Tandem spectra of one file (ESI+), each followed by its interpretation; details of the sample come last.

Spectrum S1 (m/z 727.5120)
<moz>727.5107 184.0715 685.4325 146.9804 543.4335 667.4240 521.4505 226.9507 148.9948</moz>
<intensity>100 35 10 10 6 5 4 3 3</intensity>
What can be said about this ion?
Unassigned. Eluted at 10.5 min.

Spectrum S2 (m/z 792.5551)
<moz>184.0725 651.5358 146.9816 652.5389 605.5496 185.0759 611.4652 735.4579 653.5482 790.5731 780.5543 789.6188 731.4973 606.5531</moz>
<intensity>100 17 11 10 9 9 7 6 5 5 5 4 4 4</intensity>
<annotation>"" "C43H71O4+ loss of C2H8NO4P" "" "" "C39H73O4+ loss of C6H6NO4P" "" "" "" "C43H73O4+ loss of C2H6NO4P" "" "" "" "" ""</annotation>
Best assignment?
Ion formula C45H79NO8P+; adduct and structure open. Likely class: Glycerophospholipids. Estimated probability 0.97. Eluted at 9.3 min.

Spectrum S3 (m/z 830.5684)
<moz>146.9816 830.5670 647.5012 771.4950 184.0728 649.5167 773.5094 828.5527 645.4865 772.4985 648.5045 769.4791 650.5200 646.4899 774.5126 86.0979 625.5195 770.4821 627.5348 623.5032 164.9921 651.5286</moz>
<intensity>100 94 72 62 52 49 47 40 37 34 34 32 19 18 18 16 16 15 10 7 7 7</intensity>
<annotation>"C2H5NaO4P+" "C46H82NNaO8P+ (precursor)" "" "C43H73NaO8P+ loss of C3H9N" "" "" "C43H75NaO8P+ loss of C3H7N" "" "" "C43H74NaO8P+•" "" "" "" "" "" "" "" "" "" "" "C2H7NaO5P+" ""</annotation>
Best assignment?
[M+Na]+ of PC 38:5, C46H82NO8P. Estimated probability 0.94. Eluted at 9.0 min.

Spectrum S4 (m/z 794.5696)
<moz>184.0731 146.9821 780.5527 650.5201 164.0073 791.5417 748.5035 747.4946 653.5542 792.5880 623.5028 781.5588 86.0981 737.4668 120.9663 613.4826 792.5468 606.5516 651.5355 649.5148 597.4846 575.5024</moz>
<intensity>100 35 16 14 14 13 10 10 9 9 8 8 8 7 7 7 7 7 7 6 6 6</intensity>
<annotation>"" "" "C44H79NO8P+ loss of CH2" "" "" "" "C43H73O8P+•" "" "C43H73O4+ loss of C2H8NO4P" "" "" "" "" "" "" "" "" "" "" "" "C32H70O7P+ loss of C13H11NO" "C37H67O4+"</annotation>
Annotation?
Ion formula C45H81NO8P+; adduct and structure open. Likely class: Glycerophospholipids. Estimated probability 0.93. Eluted at 9.6 min.

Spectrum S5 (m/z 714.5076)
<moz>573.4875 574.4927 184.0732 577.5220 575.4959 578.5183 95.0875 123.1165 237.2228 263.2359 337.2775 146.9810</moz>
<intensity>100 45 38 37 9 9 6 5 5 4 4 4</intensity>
<annotation>"C37H65O4+ loss of C2H8NO4P" "" "" "C37H69O4+ loss of C2H4NO4P" "" "" "" "C9H15+" "C16H29O+" "C18H31O+" "" ""</annotation>
Which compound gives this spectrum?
Ion formula C39H73NO8P+; adduct and structure open. Estimated probability 1.00. Eluted at 9.8 min.

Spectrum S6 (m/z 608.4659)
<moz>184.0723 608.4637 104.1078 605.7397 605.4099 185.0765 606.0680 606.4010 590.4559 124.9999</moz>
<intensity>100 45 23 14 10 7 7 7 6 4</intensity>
<annotation>"" "C32H67NO7P+ (precursor)" "C5H14NO+" "" "" "" "" "" "C32H65NO6P+ loss of H2O" "C2H6O4P+"</annotation>
What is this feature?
Level 3: LPC 24:0 | C32H66NO7P | [M+H]+. Branching and the place of the chain on the backbone are not determined. Eluted at 9.3 min.

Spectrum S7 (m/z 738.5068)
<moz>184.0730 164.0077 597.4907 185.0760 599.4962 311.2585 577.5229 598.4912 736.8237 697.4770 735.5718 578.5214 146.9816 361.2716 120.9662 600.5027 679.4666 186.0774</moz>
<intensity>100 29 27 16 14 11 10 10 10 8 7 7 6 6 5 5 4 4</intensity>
<annotation>"" "" "C39H65O4+ loss of C2H8NO4P" "" "" "C19H35O3+" "" "" "" "C39H70O8P+ loss of C2H3N" "" "" "" "" "" "" "C39H68O7P+ loss of C2H5NO" ""</annotation>
Best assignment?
Ion formula C41H73NO8P+; adduct and structure open. Likely class: Glycerophospholipids. Estimated probability 0.98. Eluted at 9.7 min.

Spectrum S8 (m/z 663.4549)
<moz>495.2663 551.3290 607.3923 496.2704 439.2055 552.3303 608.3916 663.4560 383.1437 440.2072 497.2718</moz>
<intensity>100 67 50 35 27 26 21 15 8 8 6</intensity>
<annotation>"C30H40O4P+ loss of C12H24" "C34H48O4P+ loss of C8H16" "C38H56O4P+ loss of C4H8" "" "C26H32O4P+" "" "" "C42H64O4P+ (precursor)" "" "" ""</annotation>
Which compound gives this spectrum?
Level 2: Tris(2,4-di-tert-butylphenyl)phosphate | C42H63O4P | [M+H]+ | O=P(Oc1ccc(C(C)(C)C)cc1C(C)(C)C)(Oc1ccc(C(C)(C)C)cc1C(C)(C)C)Oc1ccc(C(C)(C)C)cc1C(C)(C)C. Eluted at 11.3 min.

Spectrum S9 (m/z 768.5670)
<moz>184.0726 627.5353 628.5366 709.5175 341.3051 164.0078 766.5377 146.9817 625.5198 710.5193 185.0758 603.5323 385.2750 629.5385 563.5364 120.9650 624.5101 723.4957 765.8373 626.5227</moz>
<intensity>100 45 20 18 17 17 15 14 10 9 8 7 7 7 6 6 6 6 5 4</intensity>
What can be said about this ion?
No confident match or formula. Eluted at 9.9 min.

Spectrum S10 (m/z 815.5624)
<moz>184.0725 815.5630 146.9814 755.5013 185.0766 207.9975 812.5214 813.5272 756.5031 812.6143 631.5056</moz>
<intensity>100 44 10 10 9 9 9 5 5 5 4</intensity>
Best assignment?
Not annotated. Eluted at 9.8 min.

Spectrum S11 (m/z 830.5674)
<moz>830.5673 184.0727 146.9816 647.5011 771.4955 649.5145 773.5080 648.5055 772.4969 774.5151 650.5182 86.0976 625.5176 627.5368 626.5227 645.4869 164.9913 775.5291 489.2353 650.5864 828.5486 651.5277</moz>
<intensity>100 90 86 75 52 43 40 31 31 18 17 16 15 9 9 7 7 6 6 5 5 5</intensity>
<annotation>"C46H82NNaO8P+ (precursor)" "" "C2H5NaO4P+" "" "C43H73NaO8P+ loss of C3H9N" "" "C43H75NaO8P+ loss of C3H7N" "" "" "C43H76NaO8P+•" "" "" "" "C41H71O4+" "C35H74NNaO4P+" "" "" "" "" "" "" ""</annotation>
Which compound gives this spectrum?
Ion formula C46H82NNaO8P+; adduct and structure open. Likely class: Glycerophospholipids. Estimated probability 0.94. Eluted at 9.3 min.

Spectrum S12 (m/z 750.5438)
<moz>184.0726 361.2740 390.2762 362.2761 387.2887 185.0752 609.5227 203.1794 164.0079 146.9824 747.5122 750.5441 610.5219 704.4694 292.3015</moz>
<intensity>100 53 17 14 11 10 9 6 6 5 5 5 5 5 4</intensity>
<annotation>"" "C23H37O3+" "C20H41NO4P+" "" "C25H39O3+" "" "" "C15H23+" "" "" "" "" "C40H68NO3+ loss of C3H9O4P" "" "C20H38N+"</annotation>
What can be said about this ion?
Ion formula C43H77NO7P+; adduct and structure open. Estimated probability 0.99. Eluted at 8.7 min.

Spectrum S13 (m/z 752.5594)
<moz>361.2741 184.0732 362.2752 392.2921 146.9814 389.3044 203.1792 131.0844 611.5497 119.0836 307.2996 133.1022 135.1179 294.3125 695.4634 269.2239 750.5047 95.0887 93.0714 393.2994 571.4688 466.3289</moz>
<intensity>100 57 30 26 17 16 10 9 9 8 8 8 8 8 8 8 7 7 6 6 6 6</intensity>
<annotation>"C23H37O3+" "" "" "C20H43NO4P+" "" "C25H41O3+" "C15H23+" "" "" "" "C21H39O+" "C10H13+" "C10H15+" "" "" "" "" "" "" "C24H41O4+" "" "C23H49NO6P+"</annotation>
Best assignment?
Ion formula C43H79NO7P+; adduct and structure open. Likely class: Glycerophospholipids. Estimated probability 0.99. Eluted at 10.2 min.

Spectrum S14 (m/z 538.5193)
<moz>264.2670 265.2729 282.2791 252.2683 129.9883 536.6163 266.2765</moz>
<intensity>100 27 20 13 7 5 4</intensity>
<annotation>"" "" "C18H36NO+" "C17H34N+" "" "" ""</annotation>
Annotation?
Level 3: Cer 18:1;O2/16:0 | C34H67NO3 | [M+H]+. Eluted at 10.9 min.

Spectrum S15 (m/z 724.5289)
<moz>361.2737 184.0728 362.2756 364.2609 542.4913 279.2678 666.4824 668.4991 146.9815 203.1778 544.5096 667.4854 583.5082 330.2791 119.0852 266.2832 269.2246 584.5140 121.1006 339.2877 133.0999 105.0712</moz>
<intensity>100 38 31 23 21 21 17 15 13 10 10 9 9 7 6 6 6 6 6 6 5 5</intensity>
<annotation>"C23H37O3+" "" "" "C18H39NO4P+" "" "C19H35O+" "" "C38H71NO6P+ loss of C3H4O" "" "" "C36H66NO2+ loss of C5H9O5P" "" "C39H67O3+ loss of C2H8NO4P" "C22H36NO+" "C9H11+" "C18H36N+" "" "C35H71NO3P+ loss of C6H4O4" "C9H13+" "" "" ""</annotation>
What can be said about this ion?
Ion formula C41H75NO7P+; adduct and structure open. Estimated probability 0.99. Eluted at 8.7 min.

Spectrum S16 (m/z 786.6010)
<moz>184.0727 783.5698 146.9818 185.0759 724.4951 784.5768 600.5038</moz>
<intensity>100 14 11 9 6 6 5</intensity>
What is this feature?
Ion formula C44H85NO8P+; adduct and structure open. Estimated probability 0.99. Eluted at 9.3 min.

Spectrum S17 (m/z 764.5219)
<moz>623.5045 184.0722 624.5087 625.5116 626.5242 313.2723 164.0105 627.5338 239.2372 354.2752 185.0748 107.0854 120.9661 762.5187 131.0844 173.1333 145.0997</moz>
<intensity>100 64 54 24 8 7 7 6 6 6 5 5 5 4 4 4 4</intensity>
<annotation>"C41H67O4+ loss of C2H8NO4P" "" "" "" "" "C19H37O3+" "C4H7NO4P+" "C41H71O4+ loss of C2H4NO4P" "C16H31O+" "C17H41NO4P+" "" "C8H11+" "" "" "" "C13H17+" ""</annotation>
Annotation?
Ion formula C43H75NO8P+; adduct and structure open. Likely class: Glycerophospholipids. Estimated probability 0.99. Eluted at 10.5 min.

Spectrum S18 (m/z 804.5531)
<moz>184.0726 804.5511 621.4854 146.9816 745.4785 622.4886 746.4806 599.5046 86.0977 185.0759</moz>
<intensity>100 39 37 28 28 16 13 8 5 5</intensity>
<annotation>"" "C44H80NNaO8P+ (precursor)" "" "C2H5NaO4P+" "C41H71NaO8P+ loss of C3H9N" "" "" "" "" ""</annotation>
Which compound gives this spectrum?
Ion formula C44H80NNaO8P+; adduct and structure open. Likely class: Glycerophospholipids. Estimated probability 0.98. Eluted at 8.8 min.

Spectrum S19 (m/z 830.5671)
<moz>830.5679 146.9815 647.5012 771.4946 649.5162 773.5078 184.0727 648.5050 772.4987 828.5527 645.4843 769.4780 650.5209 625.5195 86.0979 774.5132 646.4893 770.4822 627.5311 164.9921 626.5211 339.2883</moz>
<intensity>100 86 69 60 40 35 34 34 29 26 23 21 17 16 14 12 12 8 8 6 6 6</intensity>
<annotation>"C46H82NNaO8P+ (precursor)" "C2H5NaO4P+" "" "C43H73NaO8P+ loss of C3H9N" "" "C43H75NaO8P+ loss of C3H7N" "" "" "" "" "" "" "" "" "" "" "" "" "C39H72NaO4+" "C2H7NaO5P+" "" ""</annotation>
Annotation?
[M+Na]+ of PC 38:5, C46H82NO8P. Estimated probability 0.94. Eluted at 9.0 min.

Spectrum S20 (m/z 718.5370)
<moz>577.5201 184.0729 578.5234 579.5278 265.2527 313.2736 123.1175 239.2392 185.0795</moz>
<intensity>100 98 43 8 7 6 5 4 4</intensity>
<annotation>"C37H69O4+ loss of C2H8NO4P" "" "" "" "C18H33O+" "C19H37O3+" "C9H15+" "" ""</annotation>
What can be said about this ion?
Ion formula C39H77NO8P+; adduct and structure open. Likely class: Glycerophospholipids. Estimated probability 1.00. Eluted at 9.7 min.

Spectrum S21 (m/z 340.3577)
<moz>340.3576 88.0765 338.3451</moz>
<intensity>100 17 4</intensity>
<annotation>"C22H46NO+ (precursor)" "C4H10NO+" ""</annotation>
What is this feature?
C22H46NO+; most likely C22H45NO as [M+H]+. No structure assigned. Estimated probability 0.93. Eluted at 9.4 min.
Possible structures for C22H45NO [M+H]+ (probability): 4-octadecylmorpholine, CCCCCCCCCCCCCCCCCCN1CCOCC1, p=15%; N-octadecylbutanamide, CCCCCCCCCCCCCCCCCCNC(=O)CCC, p=4%; other, p=81%

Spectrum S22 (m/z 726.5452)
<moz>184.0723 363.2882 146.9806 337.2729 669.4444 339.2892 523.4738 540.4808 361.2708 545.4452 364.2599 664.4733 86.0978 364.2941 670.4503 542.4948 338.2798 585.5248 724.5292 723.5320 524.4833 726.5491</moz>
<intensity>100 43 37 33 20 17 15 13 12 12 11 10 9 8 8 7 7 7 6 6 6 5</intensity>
<annotation>"" "C23H39O3+" "" "C21H37O3+" "" "C21H39O3+" "C33H63O4+" "C36H62NO2+ loss of C5H15O5P" "" "C34H59NO4+•" "C18H39NO4P+" "C38H67NO6P+ loss of C3H10O" "" "" "" "C36H64NO2+ loss of C5H13O5P" "" "C39H69O3+ loss of C2H8NO4P" "" "" "C36H62NO+" "C41H77NO7P+ (precursor)"</annotation>
Which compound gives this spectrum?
Ion formula C41H77NO7P+; adduct and structure open. Likely class: Glycerophospholipids. Estimated probability 0.92. Eluted at 9.4 min.

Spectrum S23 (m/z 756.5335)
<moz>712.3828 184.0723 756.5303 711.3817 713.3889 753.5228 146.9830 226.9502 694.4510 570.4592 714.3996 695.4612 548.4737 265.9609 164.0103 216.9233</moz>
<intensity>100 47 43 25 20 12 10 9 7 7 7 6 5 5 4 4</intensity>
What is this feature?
No annotation. Eluted at 10.8 min.

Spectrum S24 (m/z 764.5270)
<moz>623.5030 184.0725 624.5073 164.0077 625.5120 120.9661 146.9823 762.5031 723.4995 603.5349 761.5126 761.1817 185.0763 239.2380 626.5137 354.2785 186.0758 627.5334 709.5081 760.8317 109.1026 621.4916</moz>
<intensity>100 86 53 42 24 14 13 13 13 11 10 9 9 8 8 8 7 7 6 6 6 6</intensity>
<annotation>"C41H67O4+ loss of C2H8NO4P" "" "" "" "" "" "" "" "C41H72O8P+ loss of C2H3N" "C39H71O4+ loss of C4H4NO4P" "" "" "" "C16H31O+" "" "" "" "C41H71O4+ loss of C2H4NO4P" "" "" "" "C41H65O4+ loss of C2H10NO4P"</annotation>
Which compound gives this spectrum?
Ion formula C43H75NO8P+; adduct and structure open. Likely class: Glycerophospholipids. Estimated probability 0.92. Eluted at 10.2 min.

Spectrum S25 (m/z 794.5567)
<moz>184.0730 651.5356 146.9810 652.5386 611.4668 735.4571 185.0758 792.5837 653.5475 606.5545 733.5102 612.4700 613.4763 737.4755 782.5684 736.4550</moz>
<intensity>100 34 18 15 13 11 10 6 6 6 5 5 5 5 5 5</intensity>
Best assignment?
No annotation. Eluted at 9.2 min.

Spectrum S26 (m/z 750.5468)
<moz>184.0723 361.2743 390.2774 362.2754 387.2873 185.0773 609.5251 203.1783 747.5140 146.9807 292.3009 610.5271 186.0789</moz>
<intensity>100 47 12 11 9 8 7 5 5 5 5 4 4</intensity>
<annotation>"" "C23H37O3+" "" "" "" "" "C41H69O3+ loss of C2H8NO4P" "" "" "" "C20H38N+" "" ""</annotation>
What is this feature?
Ion formula C43H77NO7P+; adduct and structure open. Likely class: Glycerophospholipids. Estimated probability 0.99. Eluted at 8.7 min.

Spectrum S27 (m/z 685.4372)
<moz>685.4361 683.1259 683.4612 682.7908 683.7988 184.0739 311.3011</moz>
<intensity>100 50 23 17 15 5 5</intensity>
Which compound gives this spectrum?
No confident match or formula. Eluted at 10.1 min.

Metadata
Organism or sample type: Mus musculus
Instrument: impact
Preparation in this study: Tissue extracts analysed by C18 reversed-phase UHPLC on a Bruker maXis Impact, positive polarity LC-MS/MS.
Treatment: GBS colonization
Method: C18 RP-UHPLC positive maXis Impact
Material: vagina
